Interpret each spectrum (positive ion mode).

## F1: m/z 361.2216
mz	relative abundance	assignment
185.0812	100	C9H13O4+ loss of C9H20O3
129.0196	68	C5H5O4+
259.1535	51	C13H23O5+ loss of C5H10O2
186.0830	17
260.1599	17
157.0112	16
131.0859	12	C10H11+
163.0783	11
230.0872	11
139.0091	10
195.1210	10	C8H19O5+ loss of C10H14O2
322.2522	10
298.2050	9
138.9903	8
Call: [M+H]+ of C18H32O7: Tributyl citrate, CCCCOC(=O)CC(O)(CC(=O)OCCCC)C(=O)OCCCC, or an isomer much like it. Class: Carboxylic acids and derivatives. RT 378 s.
Chance of each structure for C18H32O7 [M+H]+: Tributyl citrate, CCCCOC(=O)CC(O)(CC(=O)OCCCC)C(=O)OCCCC (0.44); CCCCOC(=O)CC(O)(CC(=O)OCC(C)C)C(=O)OCCCC (0.09); tris(2-methylpropyl) 2-hydroxypropane-1,2,3-tricarboxylate, CC(C)COC(=O)CC(O)(CC(=O)OCC(C)C)C(=O)OCC(C)C (0.05); CCCCOC(=O)CC(O)(CC(=O)OCC(C)C)C(=O)OCC(C)C (0.03); something else (0.39)

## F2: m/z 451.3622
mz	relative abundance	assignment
451.3643	100	precursor
133.0850	61
177.1124	50
283.1755	38	C12H27O7+ loss of C12H24
301.2733	28	C18H37O3+ loss of C6H14O4
169.1964	28	C12H25+
89.0603	27
257.2499	26	C16H33O2+ loss of C8H18O5
239.1517	17	C10H23O6+
213.2205	15	C14H29O+
117.0907	14	C6H13O2+
195.1227	12	C8H19O5+
85.1023	11	C6H13+
89.1037	11
Call: Ion formula C24H51O7+; adduct and structure open. Class: Organooxygen compounds. Possibly formed in the source. RT 399 s.

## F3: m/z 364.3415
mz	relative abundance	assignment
347.3166	100	C20H43O4+ loss of NH3
151.0971	47	C6H15O4+
89.0582	22
133.0848	18
347.4098	15
162.9053	14
226.0331	13
325.2656	12
153.0963	11
161.0450	11
251.0836	11
349.3240	11
107.0706	10	C4H11O3+
348.0485	10
Call: Ion formula C20H46NO4+; adduct and structure open. Another ion of the same compound would help confirm this. RT 444 s.

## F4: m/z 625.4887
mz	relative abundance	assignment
625.4885	100	precursor
133.0864	69	C6H13O3+
299.2945	48	C19H39O2+
177.1122	48	C8H17O4+
343.3168	28	C21H43O3+
89.0588	25	C4H9O2+
415.2530	21	C18H39O10+
221.1362	19	C10H21O5+
581.4606	17	C31H65O9+ loss of C2H4O
117.0895	17	C6H13O2+
309.1907	13	C14H29O7+
178.1151	13
211.2405	12	C15H31+
135.0951	12
Call: Ion C33H69O10+, likely [M+H]+ of C33H68O10; structure open. Class: Organooxygen compounds. RT 455 s.
Chance of each structure for C33H68O10 [M+H]+: CCCCCCCCCCCCCCCOCCOCCOCCOCCOCCOCCOCCOCCOCCO (0.34); something else (0.66)

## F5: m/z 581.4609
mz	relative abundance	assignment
581.4636	100	precursor
133.0863	69
177.1125	50
371.2257	33	C16H35O9+
89.0599	30
327.2022	14	C14H31O8+
299.2942	14	C19H39O2+
343.3182	13	C21H43O3+
221.1405	12
141.1617	11
283.1743	10	C12H27O7+
178.1151	9
300.2973	8
493.4083	8	C27H57O7+ loss of C4H8O2
Call: Ion C31H65O9+, likely [M+H]+ of C31H64O9; structure open. RT 457 s.
Chance of each structure for C31H64O9 [M+H]+: CCCCCCCCCCCCCCCOCCOCCOCCOCCOCCOCCOCCOCCO (0.28); something else (0.72)

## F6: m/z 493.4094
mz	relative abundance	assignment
493.4112	100	precursor
283.1759	70	C12H27O7+
133.0865	45
89.0595	41
177.1124	38
255.2676	17	C17H35O+
299.2931	14	C19H39O2+ loss of C8H18O5
449.3806	14	C25H53O6+ loss of C2H4O
211.2420	13	C15H31+
284.1793	11
221.1412	8
134.0912	8
265.1656	8	C12H25O6+
212.2467	7
Call: Ion C27H57O7+, likely [M+H]+ of C27H56O7; structure open. Class: Organooxygen compounds. RT 461 s.
Chance of each structure for C27H56O7 [M+H]+: CCCCCCCCCCCCCCCOCCOCCOCCOCCOCCOCCO (0.45); CC(C)CCCC(C)CCCC(C)CCOCCOCCOCCOCCOCCOCCO (0.04); something else (0.51)

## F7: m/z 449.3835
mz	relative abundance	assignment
449.3824	100	precursor
239.1494	53	C10H23O6+
133.0860	50
89.0599	30
177.1118	29
240.1520	12
97.1013	11	C7H13+
151.0994	10
178.1166	9
299.2979	7	C19H39O2+ loss of C6H14O4
221.1377	7
195.1219	6	C8H19O5+
85.1005	6	C6H13+
156.1916	5
Call: Ion formula C25H53O6+; adduct and structure open. Class: Organooxygen compounds. RT 462 s.

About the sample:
Sample origin: Homo sapiens
Instrument: maXis
Run details: material: skin swab, lower back; clinical group: healthy; method: reverse phase C18, positive ESI, Maxis Impact II; time: Week 7
Study: Lululemon clothes study
